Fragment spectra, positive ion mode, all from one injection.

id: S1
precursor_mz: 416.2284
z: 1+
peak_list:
  - [95.049, 39, "C6H7O+"]
  - [101.060, 37, "C5H9O2+"]
  - [119.086, 33, "C9H11+"]
  - [123.081, 32, "C8H11O+"]
  - [155.070, 100, "C8H11O3+"]
  - [229.123, 32]
  - [243.138, 40]
  - [261.150, 31]
  - [271.134, 35, "C17H19O3+"]
  - [285.150, 33, "C18H21O3+"]
  - [289.144, 40, "C17H21O4+"]
  - [303.160, 68, "C18H23O4+"]
  - [307.155, 32, "C17H23O5+"]
  - [321.171, 65, "C18H25O5+"]
  - [331.155, 43, "C19H23O5+"]
  - [335.187, 37, "C19H27O5+"]
  - [339.182, 46]
  - [349.166, 76, "C19H25O6+"]
  - [363.181, 61, "C20H27O6+"]
  - [367.177, 93, "C19H27O7+"]
  - [381.192, 88, "C20H29O7+"]
  - [399.207, 50]
ID: Ion C20H34NO8+, likely [M+NH4]+ of C20H30O8; structure open. Estimated probability 0.99. RT = 7.8 min

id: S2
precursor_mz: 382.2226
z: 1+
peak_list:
  - [241.123, 19]
  - [259.170, 18, "C17H23O2+"]
  - [269.155, 26, "C18H21O2+"]
  - [273.150, 18, "C17H21O3+"]
  - [273.186, 18, "C18H25O2+"]
  - [283.171, 21, "C19H23O2+"]
  - [287.129, 24, "C17H19O4+"]
  - [287.165, 36, "C18H23O3+"]
  - [301.145, 18, "C18H21O4+"]
  - [301.181, 47, "C19H25O3+"]
  - [305.139, 21, "C17H21O5+"]
  - [305.176, 25, "C18H25O4+"]
  - [315.160, 31, "C19H23O4+"]
  - [319.155, 30, "C18H23O5+"]
  - [319.192, 38, "C19H27O4+"]
  - [329.176, 55, "C20H25O4+"]
  - [333.134, 23]
  - [333.171, 28, "C19H25O5+"]
  - [347.149, 35]
  - [347.187, 100, "C20H27O5+"]
  - [365.160, 43]
  - [365.198, 70]
ID: Ion C20H32NO6+, likely [M+NH4]+ of C20H28O6; structure open. Estimated probability 0.97. RT = 7.8 min

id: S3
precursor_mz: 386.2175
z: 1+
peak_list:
  - [119.086, 37, "C9H11+"]
  - [217.122, 40]
  - [231.102, 41]
  - [231.138, 47]
  - [245.118, 37]
  - [245.154, 44, "C16H21O2+"]
  - [259.133, 61, "C16H19O3+"]
  - [273.149, 76, "C17H21O3+"]
  - [277.144, 39, "C16H21O4+"]
  - [291.123, 43, "C16H19O5+"]
  - [291.159, 65, "C17H23O4+"]
  - [301.144, 46, "C18H21O4+"]
  - [305.175, 64, "C18H25O4+"]
  - [309.170, 46, "C17H25O5+"]
  - [319.154, 88, "C18H23O5+"]
  - [323.185, 57, "C18H27O5+"]
  - [333.170, 60, "C19H25O5+"]
  - [337.128, 47]
  - [337.165, 80, "C18H25O6+"]
  - [351.144, 42]
  - [351.181, 100, "C19H27O6+"]
  - [369.192, 55, "C19H29O7+"]
ID: Ion C19H32NO7+, likely [M+NH4]+ of C19H28O7; structure open. Estimated probability 0.99. RT = 7.8 min

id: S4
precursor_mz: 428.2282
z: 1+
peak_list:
  - [107.086, 31, "C8H11+"]
  - [109.065, 31, "C7H9O+"]
  - [119.086, 30, "C9H11+"]
  - [133.101, 31, "C10H13+"]
  - [241.123, 32]
  - [255.138, 41]
  - [273.149, 40]
  - [283.133, 37, "C18H19O3+"]
  - [287.165, 41, "C18H23O3+"]
  - [297.149, 31, "C19H21O3+"]
  - [301.144, 60, "C18H21O4+"]
  - [315.159, 67, "C19H23O4+"]
  - [319.154, 40, "C18H23O5+"]
  - [333.170, 64, "C19H25O5+"]
  - [343.154, 44, "C20H23O5+"]
  - [347.186, 46, "C20H27O5+"]
  - [361.165, 82, "C20H25O6+"]
  - [365.197, 33, "C20H29O6+"]
  - [375.180, 53, "C21H27O6+"]
  - [379.176, 81, "C20H27O7+"]
  - [393.191, 100, "C21H29O7+"]
  - [411.208, 38]
ID: Ion C21H34NO8+, likely [M+NH4]+ of C21H30O8; structure open. Estimated probability 0.99. RT = 7.8 min

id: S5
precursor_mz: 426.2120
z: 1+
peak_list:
  - [119.086, 30, "C9H11+"]
  - [243.138, 33, "C16H19O2+"]
  - [271.133, 41]
  - [285.149, 49, "C18H21O3+"]
  - [299.128, 37, "C18H19O4+"]
  - [303.160, 36, "C18H23O4+"]
  - [313.144, 53, "C19H21O4+"]
  - [313.180, 34, "C20H25O3+"]
  - [317.139, 32, "C18H21O5+"]
  - [331.154, 74, "C19H23O5+"]
  - [345.170, 51, "C20H25O5+"]
  - [345.207, 34]
  - [349.165, 32, "C19H25O6+"]
  - [359.149, 61, "C20H23O6+"]
  - [359.187, 32]
  - [363.181, 56, "C20H27O6+"]
  - [373.164, 49, "C21H25O6+"]
  - [373.202, 44]
  - [377.160, 77, "C20H25O7+"]
  - [391.175, 100, "C21H27O7+"]
  - [391.214, 43]
  - [409.184, 68]
ID: Ion C21H32NO8+, likely [M+NH4]+ of C21H28O8; structure open. Estimated probability 0.99. RT = 7.8 min

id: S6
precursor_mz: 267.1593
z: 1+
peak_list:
  - [93.070, 16, "C7H9+"]
  - [95.086, 13, "C7H11+"]
  - [97.065, 32, "C6H9O+"]
  - [111.080, 9, "C7H11O+"]
  - [119.086, 9, "C9H11+"]
  - [123.080, 13, "C8H11O+"]
  - [129.091, 11]
  - [133.101, 10, "C10H13+"]
  - [139.075, 12, "C8H11O2+"]
  - [151.075, 14, "C9H11O2+"]
  - [151.112, 17, "C10H15O+"]
  - [161.096, 9, "C11H13O+"]
  - [161.133, 9, "C12H17+"]
  - [175.112, 12, "C12H15O+"]
  - [189.127, 24, "C13H17O+"]
  - [193.122, 33, "C12H17O2+"]
  - [199.112, 10]
  - [207.138, 100, "C13H19O2+"]
  - [217.122, 55, "C14H17O2+"]
  - [235.133, 97, "C14H19O3+"]
  - [249.148, 17, "C15H21O3+"]
  - [267.159, 94, "C15H23O4+ precursor"]
ID: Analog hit: Methyl jasmonate | CCC=CCC1C(=O)CCC1CC(=O)OC | [M+H]+ | delta +42.0106 | +C2H2O. 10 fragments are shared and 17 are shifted. That gives C15H22O4 ([M+H]+). The formula is firmer than the structure. RT = 7.8 min

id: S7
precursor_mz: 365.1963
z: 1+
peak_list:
  - [93.070, 53, "C7H9+"]
  - [95.086, 50, "C7H11+"]
  - [107.086, 60, "C8H11+"]
  - [109.065, 51, "C7H9O+"]
  - [119.086, 57, "C9H11+"]
  - [121.101, 49, "C9H13+"]
  - [133.101, 60, "C10H13+"]
  - [157.101, 54, "C12H13+"]
  - [159.117, 52, "C12H15+"]
  - [171.117, 50, "C13H15+"]
  - [173.096, 49, "C12H13O+"]
  - [199.112, 56, "C14H15O+"]
  - [213.128, 53, "C15H17O+"]
  - [227.107, 50]
  - [269.154, 54, "C18H21O2+"]
  - [287.164, 78, "C18H23O3+"]
  - [301.180, 71, "C19H25O3+"]
  - [315.159, 56, "C19H23O4+"]
  - [329.175, 69, "C20H25O4+"]
  - [333.170, 49, "C19H25O5+"]
  - [347.186, 100, "C20H27O5+"]
  - [365.197, 92, "C20H29O6+ precursor"]
ID: Composition C20H29O6+; not identified further. Estimated probability 1.00. RT = 7.8 min

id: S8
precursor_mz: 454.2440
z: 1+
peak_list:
  - [95.086, 36, "C7H11+"]
  - [107.086, 35, "C8H11+"]
  - [109.065, 34, "C7H9O+"]
  - [119.086, 34, "C9H11+"]
  - [121.101, 34, "C9H13+"]
  - [135.081, 32, "C9H11O+"]
  - [295.170, 32, "C20H23O2+"]
  - [313.180, 37, "C20H25O3+"]
  - [327.160, 36, "C20H23O4+"]
  - [341.176, 59, "C21H25O4+"]
  - [355.191, 36, "C22H27O4+"]
  - [359.149, 37, "C20H23O6+"]
  - [359.187, 52, "C21H27O5+"]
  - [369.170, 34, "C22H25O5+"]
  - [373.202, 62, "C22H29O5+"]
  - [387.181, 56, "C22H27O6+"]
  - [391.175, 33, "C21H27O7+"]
  - [401.196, 61, "C23H29O6+"]
  - [405.192, 53, "C22H29O7+"]
  - [419.166, 32]
  - [419.207, 100, "C23H31O7+"]
  - [437.229, 41]
ID: Composition C23H36NO8+; not identified further. Class: Prenol lipids. Estimated probability 1.00. RT = 7.9 min

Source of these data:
Source given for the study: environmental samples
MS platform: Q Exactive
Study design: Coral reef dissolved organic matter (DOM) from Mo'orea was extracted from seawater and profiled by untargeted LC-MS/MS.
Method: Q Exactive LC-MS/MS, PPL extract
Setting: coral reef, Mo'orea
Material: seawater DOM (PPL extract)
Dataset: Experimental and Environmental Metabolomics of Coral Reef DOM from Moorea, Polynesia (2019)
